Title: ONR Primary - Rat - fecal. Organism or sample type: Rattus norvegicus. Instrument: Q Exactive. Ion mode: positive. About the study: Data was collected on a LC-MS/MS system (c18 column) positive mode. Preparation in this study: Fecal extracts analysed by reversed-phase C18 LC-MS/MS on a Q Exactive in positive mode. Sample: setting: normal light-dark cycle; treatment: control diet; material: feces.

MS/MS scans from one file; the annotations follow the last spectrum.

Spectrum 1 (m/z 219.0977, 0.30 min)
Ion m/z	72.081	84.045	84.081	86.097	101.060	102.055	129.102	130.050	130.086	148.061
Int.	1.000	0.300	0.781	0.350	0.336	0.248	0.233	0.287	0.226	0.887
assignment	C4H10N+	C4H6NO+	C5H10N+	C5H12N+	C5H9O2+	C4H8NO2+	C6H13N2O+	C5H8NO3+	C6H12NO2+	C5H10NO4+
Spectrum 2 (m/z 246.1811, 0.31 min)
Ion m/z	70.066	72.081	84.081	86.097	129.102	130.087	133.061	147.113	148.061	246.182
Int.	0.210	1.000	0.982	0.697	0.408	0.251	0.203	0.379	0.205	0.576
assignment	C4H8N+	C4H10N+	C5H10N+	C5H12N+	C6H13N2O+	C6H12NO2+	C4H9N2O3+	C6H15N2O2+	-	C11H24N3O3+ precursor
Spectrum 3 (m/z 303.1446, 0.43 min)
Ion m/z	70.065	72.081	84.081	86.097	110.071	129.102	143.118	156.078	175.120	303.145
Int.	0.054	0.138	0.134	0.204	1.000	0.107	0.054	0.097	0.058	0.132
assignment	C4H8N+	C4H10N+	C5H10N+	C5H12N+	C5H8N3+	C6H13N2O+	C7H15N2O+	C6H10N3O2+	-	C15H19N4O3+ precursor
Spectrum 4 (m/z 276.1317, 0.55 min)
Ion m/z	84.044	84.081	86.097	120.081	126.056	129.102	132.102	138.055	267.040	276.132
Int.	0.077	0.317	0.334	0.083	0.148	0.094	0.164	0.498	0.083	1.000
assignment	C4H6NO+	C5H10N+	C5H12N+	C8H10N+	C6H8NO2+	C6H13N2O+	C6H14NO2+	C7H8NO2+	-	C12H19N3NaO3+ precursor
Spectrum 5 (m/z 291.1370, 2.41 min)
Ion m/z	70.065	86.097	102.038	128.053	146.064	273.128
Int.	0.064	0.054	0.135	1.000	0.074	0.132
assignment	C4H8N+	C5H12N+	C4H8NS+	C6H10NS+	C6H12NOS+	C12H21N2O3S+
Spectrum 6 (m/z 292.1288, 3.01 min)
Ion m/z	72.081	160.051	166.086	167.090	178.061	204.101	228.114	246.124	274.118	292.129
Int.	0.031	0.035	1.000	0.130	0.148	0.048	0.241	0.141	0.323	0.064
assignment	-	-	C9H12NO2+	-	C8H8N3O2+	C12H14NO2+	C13H14N3O+	C13H16N3O2+	C14H16N3O3+	C14H18N3O4+ precursor
Spectrum 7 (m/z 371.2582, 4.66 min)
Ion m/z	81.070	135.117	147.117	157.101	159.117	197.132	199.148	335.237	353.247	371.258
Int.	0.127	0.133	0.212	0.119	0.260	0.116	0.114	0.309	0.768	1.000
assignment	C6H9+	C10H15+	C11H15+	C12H13+	C12H15+	C15H17+	C15H19+	C24H31O+	C24H33O2+	C24H35O3+ precursor
Spectrum 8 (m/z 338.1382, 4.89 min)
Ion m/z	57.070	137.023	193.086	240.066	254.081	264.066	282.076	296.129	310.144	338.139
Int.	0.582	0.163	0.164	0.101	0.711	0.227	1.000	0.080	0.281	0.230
assignment	C4H9+	C7H5O3+	C11H13O3+	C14H10NO3+	C15H12NO3+	C16H10NO3+	C16H12NO4+	C18H18NO3+	C19H20NO3+	C20H20NO4+ precursor
Spectrum 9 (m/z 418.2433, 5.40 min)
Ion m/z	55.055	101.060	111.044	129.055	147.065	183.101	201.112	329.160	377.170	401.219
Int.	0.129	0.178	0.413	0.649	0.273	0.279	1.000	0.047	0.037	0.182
assignment	C4H7+	C5H9O2+	C6H7O2+	C6H9O3+	C6H11O4+	C10H15O3+	C10H17O4+	-	-	-
Spectrum 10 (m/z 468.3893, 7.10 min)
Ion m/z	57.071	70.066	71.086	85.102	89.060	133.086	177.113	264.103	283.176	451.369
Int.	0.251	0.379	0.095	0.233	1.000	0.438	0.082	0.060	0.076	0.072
assignment	C4H9+	-	C5H11+	C6H13+	-	-	-	-	C12H27O7+	-
Spectrum 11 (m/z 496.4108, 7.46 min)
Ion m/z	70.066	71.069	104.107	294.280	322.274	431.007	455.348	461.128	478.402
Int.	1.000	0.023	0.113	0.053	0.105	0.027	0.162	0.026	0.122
assignment	C4H8N+	-	C5H14NO+	C19H36NO+	C20H36NO2+	-	-	-	C28H52N3O3+

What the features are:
1 (219.0977): Ion C8H15N2O5+, likely [M+H]+ of C8H14N2O5; structure open.
Candidates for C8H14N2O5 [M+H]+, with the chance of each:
- 0.47 Alanine glutamate, CC(N)C(=O)NC(CCC(=O)O)C(=O)O
- 0.53 none of these
2 (246.1811): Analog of Lysyl-Isoleucine (CCC(C)C(NC(=O)C(N)CCCCN)C(=O)O); mass difference -14.0157, -CH2. Ion C11H24N3O3+, neutral C11H23N3O3. The scaffold is a hypothesis.
3 (303.1446): Ion C15H19N4O3+, likely [M+H]+ of C15H18N4O3; structure open.
Candidates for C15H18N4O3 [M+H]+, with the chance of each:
- 0.17 Histidinyl-Phenylalanine, NC(Cc1cnc[nH]1)C(=O)NC(Cc1ccccc1)C(=O)O
- 0.06 Phe-his, NC(Cc1ccccc1)C(=O)NC(Cc1cnc[nH]1)C(=O)O
- 0.77 none of these
4 (276.1317): Ion C12H19N3NaO3+, likely [M+Na]+ of C12H19N3O3; structure open. This ion alone may not settle the call.
5 (291.1370): Formula only (level 4): C12H22N2O4S, [M+H]+.
6 (292.1288): Ion C14H18N3O4+, likely [M+H]+ of C14H17N3O4; structure open.
7 (371.2582): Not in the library, but it fragments like 9-acetyl-17-hydroxy-10,14-dimethyl-20-oxahexacyclo[11.9.0.0<2,10>.0<4,9>.0<14, 19>.0<19,21>]docosane (CC(=O)C12CCCCC1CC1C3CC4OC45CC(O)CCC5(C)C3CCC12C) offset by -16.0313 = -CH4. That gives C24H34O3 ([M+H]+). The formula is firmer than the structure.
8 (338.1382): Composition C20H20NO4+; not identified further.
9 (418.2433): Tentative: (AA-BD)2 cylic (C20H32O8, [M+NH4]+), O=C1CCCCC(=O)OCCCCOC(=O)CCCCC(=O)OCCCCO1, or a close isomer.
10 (468.3893): Composition C24H54NO7+; not identified further.
11 (496.4108): Tentative composition C28H54N3O4+.
